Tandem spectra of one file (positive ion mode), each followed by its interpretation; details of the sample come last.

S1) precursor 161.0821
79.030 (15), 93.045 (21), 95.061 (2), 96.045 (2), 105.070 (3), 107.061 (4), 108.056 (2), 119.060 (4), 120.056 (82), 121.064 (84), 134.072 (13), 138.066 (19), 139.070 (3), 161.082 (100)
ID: Composition C8H9N4+; not identified further. RT 690 s.
Peak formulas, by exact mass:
79.030: C4H3N2+ (loss of C4H6N2)
93.045: C5H5N2+ (loss of C3H4N2)
107.061: C6H7N2+ (loss of C2H2N2)
119.060: C7H7N2+ (loss of CH2N2)
120.056: C6H6N3+ (loss of C2H3N)
121.064: C6H7N3+•
134.072: C7H8N3+ (loss of HCN)
161.082: C8H9N4+ (precursor)

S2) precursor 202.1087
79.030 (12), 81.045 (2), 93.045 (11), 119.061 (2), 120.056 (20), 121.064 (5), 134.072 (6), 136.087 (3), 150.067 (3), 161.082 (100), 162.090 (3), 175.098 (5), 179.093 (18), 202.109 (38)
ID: Composition C10H12N5+; not identified further. RT 711 s.
Peak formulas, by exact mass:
79.030: C4H3N2+ (loss of C6H9N3)
93.045: C5H5N2+ (loss of C5H7N3)
120.056: C6H6N3+ (loss of C4H6N2)
134.072: C7H8N3+ (loss of C3H4N2)
161.082: C8H9N4+ (loss of C2H3N)
175.098: C9H11N4+ (loss of HCN)
202.109: C10H12N5+ (precursor)

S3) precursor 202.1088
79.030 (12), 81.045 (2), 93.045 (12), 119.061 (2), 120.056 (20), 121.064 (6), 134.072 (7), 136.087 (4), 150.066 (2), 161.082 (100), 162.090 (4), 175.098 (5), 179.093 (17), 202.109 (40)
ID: Composition C10H12N5+; not identified further. RT 698 s.
Peak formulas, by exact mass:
79.030: C4H3N2+ (loss of C6H9N3)
93.045: C5H5N2+ (loss of C5H7N3)
120.056: C6H6N3+ (loss of C4H6N2)
134.072: C7H8N3+ (loss of C3H4N2)
161.082: C8H9N4+ (loss of C2H3N)
175.098: C9H11N4+ (loss of HCN)
202.109: C10H12N5+ (precursor)

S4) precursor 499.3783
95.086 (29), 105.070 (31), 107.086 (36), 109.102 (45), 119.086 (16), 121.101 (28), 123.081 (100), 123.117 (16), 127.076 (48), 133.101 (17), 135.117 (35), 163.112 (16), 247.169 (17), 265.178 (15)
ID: Composition C32H51O4+; not identified further. RT 707 s.
Peak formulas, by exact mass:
95.086: C7H11+
105.070: C8H9+
107.086: C8H11+
109.102: C8H13+
119.086: C9H11+
123.117: C9H15+
127.076: C7H11O2+
135.117: C10H15+
163.112: C11H15O+
247.169: C16H23O2+

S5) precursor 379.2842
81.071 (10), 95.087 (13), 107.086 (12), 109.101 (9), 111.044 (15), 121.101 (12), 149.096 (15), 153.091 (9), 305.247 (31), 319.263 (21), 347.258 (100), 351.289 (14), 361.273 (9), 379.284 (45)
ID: Composition C23H39O4+; not identified further. RT 687 s.
Peak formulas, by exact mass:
107.086: C8H11+
109.101: C8H13+
111.044: C6H7O2+
149.096: C10H13O+
153.091: C9H13O2+
305.247: C20H33O2+ (loss of C3H6O2)
319.263: C21H35O2+ (loss of C2H4O2)
347.258: C22H35O3+ (loss of CH4O)
351.289: C22H39O3+ (loss of CO)
361.273: C23H37O3+ (loss of H2O)
379.284: C23H39O4+ (precursor)

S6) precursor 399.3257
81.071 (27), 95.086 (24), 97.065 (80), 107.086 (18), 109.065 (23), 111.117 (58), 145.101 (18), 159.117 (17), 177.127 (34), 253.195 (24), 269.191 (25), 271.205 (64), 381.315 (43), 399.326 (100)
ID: Composition C27H43O2+; not identified further. Likely class: Steroids and steroid derivatives. RT 691 s.
Peak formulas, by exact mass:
81.071: C6H9+
95.086: C7H11+
97.065: C6H9O+
107.086: C8H11+
109.065: C7H9O+
111.117: C8H15+
159.117: C12H15+
177.127: C12H17O+
253.195: C19H25+ (loss of C8H18O2)
269.191: C19H25O+ (loss of C8H18O)
271.205: C19H27O+ (loss of C8H16O)
381.315: C27H41O+ (loss of H2O)
399.326: C27H43O2+ (precursor)

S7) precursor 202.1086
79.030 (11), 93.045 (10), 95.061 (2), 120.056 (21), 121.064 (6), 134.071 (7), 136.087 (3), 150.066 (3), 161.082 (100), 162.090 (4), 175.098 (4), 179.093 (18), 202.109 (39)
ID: Composition C10H12N5+; not identified further. RT 692 s.
Peak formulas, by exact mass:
79.030: C4H3N2+ (loss of C6H9N3)
93.045: C5H5N2+ (loss of C5H7N3)
120.056: C6H6N3+ (loss of C4H6N2)
134.071: C7H8N3+ (loss of C3H4N2)
161.082: C8H9N4+ (loss of C2H3N)
202.109: C10H12N5+ (precursor)

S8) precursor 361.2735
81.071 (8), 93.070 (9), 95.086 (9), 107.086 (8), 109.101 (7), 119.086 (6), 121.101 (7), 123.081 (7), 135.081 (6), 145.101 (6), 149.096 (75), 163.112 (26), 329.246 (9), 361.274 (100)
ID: Composition C23H37O3+; not identified further. RT 686 s.
Peak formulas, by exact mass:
81.071: C6H9+
93.070: C7H9+
95.086: C7H11+
107.086: C8H11+
109.101: C8H13+
119.086: C9H11+
135.081: C9H11O+
149.096: C10H13O+
163.112: C11H15O+ (loss of C12H22O2)
361.274: C23H37O3+ (precursor)

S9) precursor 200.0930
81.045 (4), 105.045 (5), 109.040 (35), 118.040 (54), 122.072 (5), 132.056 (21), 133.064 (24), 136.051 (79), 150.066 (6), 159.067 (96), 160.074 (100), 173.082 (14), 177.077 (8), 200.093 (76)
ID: Composition C10H10N5+; not identified further. RT 709 s.
Peak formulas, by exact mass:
81.045: C4H5N2+ (loss of C6H5N3)
105.045: C6H5N2+ (loss of C4H5N3)
118.040: C6H4N3+ (loss of C4H6N2)
122.072: C6H8N3+ (loss of C4H2N2)
132.056: C7H6N3+ (loss of C3H4N2)
133.064: C7H7N3+•
159.067: C8H7N4+ (loss of C2H3N)
160.074: C8H8N4+•
173.082: C9H9N4+ (loss of HCN)
200.093: C10H10N5+ (precursor)

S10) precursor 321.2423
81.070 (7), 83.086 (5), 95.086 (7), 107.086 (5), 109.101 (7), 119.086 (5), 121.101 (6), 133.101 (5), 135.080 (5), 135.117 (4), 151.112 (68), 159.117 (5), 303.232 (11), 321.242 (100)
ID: Likely formula C20H32O3 ([M+H]+, ion C20H33O3+). RT 701 s.
Structure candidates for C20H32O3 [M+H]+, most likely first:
11-(3,4-dimethyl-5-propylfuran-2-yl)undec-10-enoic acid, CCCc1oc(C=CCCCCCCCCC(=O)O)c(C)c1C 0.19
6-Oxocativic acid, CC1=CC(=O)C2C(C)(C)CCCC2(C)C1CCC(C)CC(=O)O 0.16
other 0.65
Peak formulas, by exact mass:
81.070: C6H9+
83.086: C6H11+
95.086: C7H11+
107.086: C8H11+
109.101: C8H13+
119.086: C9H11+
135.080: C9H11O+ (loss of C11H22O2)
135.117: C10H15+ (loss of C10H18O3)
151.112: C10H15O+ (loss of C10H18O2)
159.117: C12H15+ (loss of C8H18O3)
303.232: C20H31O2+ (loss of H2O)
321.242: C20H33O3+ (precursor)

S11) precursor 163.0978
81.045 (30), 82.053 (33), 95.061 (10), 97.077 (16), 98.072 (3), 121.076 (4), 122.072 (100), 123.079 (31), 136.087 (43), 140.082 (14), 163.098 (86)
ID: Composition C8H11N4+; not identified further. RT 689 s.
Peak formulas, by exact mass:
81.045: C4H5N2+ (loss of C4H6N2)
95.061: C5H7N2+ (loss of C3H4N2)
97.077: C5H9N2+ (loss of C3H2N2)
122.072: C6H8N3+ (loss of C2H3N)
136.087: C7H10N3+ (loss of HCN)
163.098: C8H11N4+ (precursor)

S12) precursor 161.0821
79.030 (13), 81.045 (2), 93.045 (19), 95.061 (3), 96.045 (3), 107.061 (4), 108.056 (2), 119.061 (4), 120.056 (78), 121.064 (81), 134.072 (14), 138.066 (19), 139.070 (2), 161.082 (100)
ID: Composition C8H9N4+; not identified further. RT 701 s.
Peak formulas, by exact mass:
79.030: C4H3N2+ (loss of C4H6N2)
93.045: C5H5N2+ (loss of C3H4N2)
107.061: C6H7N2+ (loss of C2H2N2)
119.061: C7H7N2+ (loss of CH2N2)
120.056: C6H6N3+ (loss of C2H3N)
121.064: C6H7N3+•
134.072: C7H8N3+ (loss of HCN)
161.082: C8H9N4+ (precursor)

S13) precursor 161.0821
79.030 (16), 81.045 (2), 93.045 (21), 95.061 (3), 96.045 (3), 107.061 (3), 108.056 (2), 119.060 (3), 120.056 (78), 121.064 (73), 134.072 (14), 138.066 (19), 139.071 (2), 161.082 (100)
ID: Composition C8H9N4+; not identified further. RT 707 s.
Peak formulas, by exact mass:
79.030: C4H3N2+ (loss of C4H6N2)
93.045: C5H5N2+ (loss of C3H4N2)
119.060: C7H7N2+ (loss of CH2N2)
120.056: C6H6N3+ (loss of C2H3N)
121.064: C6H7N3+•
134.072: C7H8N3+ (loss of HCN)
161.082: C8H9N4+ (precursor)

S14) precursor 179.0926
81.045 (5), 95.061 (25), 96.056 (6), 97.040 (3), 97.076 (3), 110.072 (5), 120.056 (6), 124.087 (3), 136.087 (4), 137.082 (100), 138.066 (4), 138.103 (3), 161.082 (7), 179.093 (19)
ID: Composition C8H11N4O+; not identified further. RT 694 s.
Peak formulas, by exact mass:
81.045: C4H5N2+ (loss of C4H6N2O)
95.061: C5H7N2+ (loss of C3H4N2O)
96.056: C4H6N3+ (loss of C4H5NO)
110.072: C5H8N3+ (loss of C3H3NO)
120.056: C6H6N3+ (loss of C2H5NO)
137.082: C6H9N4+ (loss of C2H2O)
161.082: C8H9N4+ (loss of H2O)
179.093: C8H11N4O+ (precursor)

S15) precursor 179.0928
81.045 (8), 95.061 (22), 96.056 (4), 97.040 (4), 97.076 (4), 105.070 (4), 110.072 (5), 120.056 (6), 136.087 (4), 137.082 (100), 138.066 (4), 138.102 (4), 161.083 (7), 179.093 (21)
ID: Composition C8H11N4O+; not identified further. RT 711 s.
Peak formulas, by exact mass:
81.045: C4H5N2+ (loss of C4H6N2O)
95.061: C5H7N2+ (loss of C3H4N2O)
96.056: C4H6N3+ (loss of C4H5NO)
110.072: C5H8N3+ (loss of C3H3NO)
120.056: C6H6N3+ (loss of C2H5NO)
137.082: C6H9N4+ (loss of C2H2O)
138.066: C6H8N3O+ (loss of C2H3N)
161.083: C8H9N4+ (loss of H2O)
179.093: C8H11N4O+ (precursor)

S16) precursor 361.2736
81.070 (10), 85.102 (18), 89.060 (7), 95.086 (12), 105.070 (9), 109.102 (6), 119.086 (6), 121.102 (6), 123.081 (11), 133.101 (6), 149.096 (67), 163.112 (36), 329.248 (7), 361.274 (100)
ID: Composition C23H37O3+; not identified further. RT 692 s.
Peak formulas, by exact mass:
81.070: C6H9+
85.102: C6H13+
95.086: C7H11+
105.070: C8H9+
109.102: C8H13+
119.086: C9H11+
149.096: C10H13O+
163.112: C11H15O+ (loss of C12H22O2)
329.248: C22H33O2+ (loss of CH4O)
361.274: C23H37O3+ (precursor)

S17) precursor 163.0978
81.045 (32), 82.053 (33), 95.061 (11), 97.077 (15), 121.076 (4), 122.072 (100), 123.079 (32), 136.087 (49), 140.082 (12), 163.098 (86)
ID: Composition C8H11N4+; not identified further. RT 701 s.
Peak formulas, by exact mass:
81.045: C4H5N2+ (loss of C4H6N2)
95.061: C5H7N2+ (loss of C3H4N2)
97.077: C5H9N2+ (loss of C3H2N2)
122.072: C6H8N3+ (loss of C2H3N)
136.087: C7H10N3+ (loss of HCN)
163.098: C8H11N4+ (precursor)

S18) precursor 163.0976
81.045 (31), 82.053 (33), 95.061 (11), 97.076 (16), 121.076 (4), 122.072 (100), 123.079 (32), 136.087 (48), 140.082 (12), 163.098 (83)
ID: Composition C8H11N4+; not identified further. RT 695 s.
Peak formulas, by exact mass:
81.045: C4H5N2+ (loss of C4H6N2)
95.061: C5H7N2+ (loss of C3H4N2)
97.076: C5H9N2+ (loss of C3H2N2)
122.072: C6H8N3+ (loss of C2H3N)
136.087: C7H10N3+ (loss of HCN)
163.098: C8H11N4+ (precursor)

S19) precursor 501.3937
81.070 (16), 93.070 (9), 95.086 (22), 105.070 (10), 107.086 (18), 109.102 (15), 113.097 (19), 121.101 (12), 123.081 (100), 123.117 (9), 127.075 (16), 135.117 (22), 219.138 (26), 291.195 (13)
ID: Composition C32H53O4+; not identified further. Likely class: Prenol lipids. RT 686 s.
Peak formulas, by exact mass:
81.070: C6H9+
93.070: C7H9+
95.086: C7H11+
105.070: C8H9+
107.086: C8H11+
109.102: C8H13+
113.097: C7H13O+
123.117: C9H15+
127.075: C7H11O2+
135.117: C10H15+
219.138: C14H19O2+
291.195: C18H27O3+

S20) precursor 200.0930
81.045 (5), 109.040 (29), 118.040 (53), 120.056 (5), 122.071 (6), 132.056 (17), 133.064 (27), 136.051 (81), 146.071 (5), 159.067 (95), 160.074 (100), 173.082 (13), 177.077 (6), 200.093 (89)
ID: Composition C10H10N5+; not identified further. RT 699 s.
Peak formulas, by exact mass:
81.045: C4H5N2+ (loss of C6H5N3)
118.040: C6H4N3+ (loss of C4H6N2)
120.056: C6H6N3+ (loss of C4H4N2)
122.071: C6H8N3+ (loss of C4H2N2)
132.056: C7H6N3+ (loss of C3H4N2)
133.064: C7H7N3+•
146.071: C8H8N3+ (loss of C2H2N2)
159.067: C8H7N4+ (loss of C2H3N)
160.074: C8H8N4+•
173.082: C9H9N4+ (loss of HCN)
200.093: C10H10N5+ (precursor)

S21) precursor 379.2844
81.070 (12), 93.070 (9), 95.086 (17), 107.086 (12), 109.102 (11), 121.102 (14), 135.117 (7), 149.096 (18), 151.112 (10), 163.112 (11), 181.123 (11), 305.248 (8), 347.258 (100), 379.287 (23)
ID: Composition C23H39O4+; not identified further. RT 699 s.
Peak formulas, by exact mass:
81.070: C6H9+
93.070: C7H9+
95.086: C7H11+
107.086: C8H11+
109.102: C8H13+
135.117: C10H15+
149.096: C10H13O+
151.112: C10H15O+
163.112: C11H15O+
181.123: C11H17O2+ (loss of C12H22O2)
305.248: C20H33O2+ (loss of C3H6O2)
347.258: C22H35O3+ (loss of CH4O)
379.287: C23H39O4+ (precursor)

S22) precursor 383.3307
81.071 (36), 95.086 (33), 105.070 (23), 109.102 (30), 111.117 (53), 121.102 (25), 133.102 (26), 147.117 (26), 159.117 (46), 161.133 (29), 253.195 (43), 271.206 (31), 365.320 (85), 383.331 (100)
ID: Composition C27H43O+; not identified further. Likely class: Steroids and steroid derivatives. RT 703 s.
Structure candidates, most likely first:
7-dehydrodesmosterol, CC(C)=CCCC(C)C1CCC2C3=CC=C4CC(O)CCC4(C)C3CCC21C as [M+H]+ 0.10
7alpha,25-dihydroxycholesterol, CC(CCCC(C)(C)O)C1CCC2C3C(O)C=C4CC(O)CCC4(C)C3CCC12C as [M+H-2H2O]+ 0.06
other 0.84
Peak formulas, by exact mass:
81.071: C6H9+
95.086: C7H11+
105.070: C8H9+
109.102: C8H13+
111.117: C8H15+
147.117: C11H15+
159.117: C12H15+
161.133: C12H17+
253.195: C19H25+ (loss of C8H18O)
271.206: C19H27O+ (loss of C8H16)
365.320: C27H41+ (loss of H2O)
383.331: C27H43O+ (precursor)

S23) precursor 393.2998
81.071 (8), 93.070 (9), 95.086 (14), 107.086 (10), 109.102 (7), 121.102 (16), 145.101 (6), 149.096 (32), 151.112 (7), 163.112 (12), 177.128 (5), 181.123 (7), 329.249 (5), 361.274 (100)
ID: Composition C24H41O4+; not identified further. RT 697 s.
Peak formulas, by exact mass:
81.071: C6H9+
93.070: C7H9+
95.086: C7H11+
107.086: C8H11+
109.102: C8H13+
149.096: C10H13O+
151.112: C10H15O+
163.112: C11H15O+
177.128: C12H17O+
181.123: C11H17O2+
361.274: C23H37O3+ (loss of CH4O)

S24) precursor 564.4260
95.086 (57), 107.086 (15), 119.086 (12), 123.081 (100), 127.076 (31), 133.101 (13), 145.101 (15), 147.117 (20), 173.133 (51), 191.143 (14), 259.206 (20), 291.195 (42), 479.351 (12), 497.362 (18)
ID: Composition C33H58NO6+; not identified further. RT 693 s.
Peak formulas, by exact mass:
95.086: C7H11+
107.086: C8H11+
119.086: C9H11+
127.076: C7H11O2+
147.117: C11H15+
173.133: C13H17+
191.143: C13H19O+
259.206: C18H27O+
291.195: C18H27O3+
497.362: C32H49O4+ (loss of CH9NO2)

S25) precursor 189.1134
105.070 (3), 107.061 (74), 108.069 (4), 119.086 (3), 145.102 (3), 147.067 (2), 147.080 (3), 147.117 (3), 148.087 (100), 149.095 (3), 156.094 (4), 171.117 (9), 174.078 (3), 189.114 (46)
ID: Composition C10H13N4+; not identified further. RT 709 s.
Peak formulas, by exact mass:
107.061: C6H7N2+ (loss of C4H6N2)
148.087: C8H10N3+ (loss of C2H3N)
189.114: C10H13N4+ (precursor)

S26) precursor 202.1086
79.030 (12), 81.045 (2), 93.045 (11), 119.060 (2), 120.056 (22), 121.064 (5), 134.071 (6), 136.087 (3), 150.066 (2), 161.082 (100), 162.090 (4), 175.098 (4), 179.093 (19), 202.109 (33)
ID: Composition C10H12N5+; not identified further. RT 704 s.
Peak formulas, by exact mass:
79.030: C4H3N2+ (loss of C6H9N3)
93.045: C5H5N2+ (loss of C5H7N3)
120.056: C6H6N3+ (loss of C4H6N2)
134.071: C7H8N3+ (loss of C3H4N2)
161.082: C8H9N4+ (loss of C2H3N)
202.109: C10H12N5+ (precursor)

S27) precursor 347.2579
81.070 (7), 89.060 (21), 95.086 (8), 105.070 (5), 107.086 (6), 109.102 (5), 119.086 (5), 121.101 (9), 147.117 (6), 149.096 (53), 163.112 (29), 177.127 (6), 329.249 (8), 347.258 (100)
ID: Composition C22H35O3+; not identified further. RT 688 s.
Peak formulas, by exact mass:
81.070: C6H9+
95.086: C7H11+
105.070: C8H9+
107.086: C8H11+
109.102: C8H13+
119.086: C9H11+
147.117: C11H15+
149.096: C10H13O+ (loss of C12H22O2)
163.112: C11H15O+ (loss of C11H20O2)
177.127: C12H17O+ (loss of C10H18O2)
329.249: C22H33O2+ (loss of H2O)
347.258: C22H35O3+ (precursor)

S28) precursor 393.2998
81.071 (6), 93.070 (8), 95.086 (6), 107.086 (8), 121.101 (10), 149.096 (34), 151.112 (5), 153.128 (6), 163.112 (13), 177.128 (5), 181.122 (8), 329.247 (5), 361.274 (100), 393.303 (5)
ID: Composition C24H41O4+; not identified further. RT 690 s.
Peak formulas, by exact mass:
81.071: C6H9+
93.070: C7H9+
95.086: C7H11+
107.086: C8H11+
149.096: C10H13O+
151.112: C10H15O+
153.128: C10H17O+
163.112: C11H15O+
177.128: C12H17O+
181.122: C11H17O2+
329.247: C22H33O2+ (loss of C2H8O2)
361.274: C23H37O3+ (loss of CH4O)
393.303: C24H41O4+ (precursor)

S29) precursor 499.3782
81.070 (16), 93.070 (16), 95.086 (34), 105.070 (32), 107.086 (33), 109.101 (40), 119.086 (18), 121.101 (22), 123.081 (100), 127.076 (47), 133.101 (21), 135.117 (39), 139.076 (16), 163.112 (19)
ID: Level 3: related to the [M+H]+ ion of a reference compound, CC(=CCCC(C)C1CCC2(C)C3=CCC4C(C)(C)C(=O)CCC4(C)C3CCC12C)C(=O)O, with +C2H4O (+44.0262 Da). That gives C32H50O4 ([M+H]+). The scaffold is a hypothesis. RT 700 s.
Peak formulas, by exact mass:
81.070: C6H9+
93.070: C7H9+
95.086: C7H11+
105.070: C8H9+
107.086: C8H11+
109.101: C8H13+
119.086: C9H11+
135.117: C10H15+
139.076: C8H11O2+
163.112: C11H15O+

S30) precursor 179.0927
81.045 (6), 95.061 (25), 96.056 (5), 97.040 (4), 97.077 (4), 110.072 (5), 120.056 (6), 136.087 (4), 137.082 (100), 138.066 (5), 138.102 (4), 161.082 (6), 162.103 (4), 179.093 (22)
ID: Composition C8H11N4O+; not identified further. RT 700 s.
Peak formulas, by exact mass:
81.045: C4H5N2+ (loss of C4H6N2O)
95.061: C5H7N2+ (loss of C3H4N2O)
96.056: C4H6N3+ (loss of C4H5NO)
110.072: C5H8N3+ (loss of C3H3NO)
120.056: C6H6N3+ (loss of C2H5NO)
136.087: C7H10N3+ (loss of HNCO)
137.082: C6H9N4+ (loss of C2H2O)
138.066: C6H8N3O+ (loss of C2H3N)
161.082: C8H9N4+ (loss of H2O)
179.093: C8H11N4O+ (precursor)

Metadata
Source given for the study: environmental samples
Acquired on: Q Exactive
Run details: method: positive mode; material: seawater dissolved organic matter; setting: sea foam; extract: PPL solid-phase extraction
Study: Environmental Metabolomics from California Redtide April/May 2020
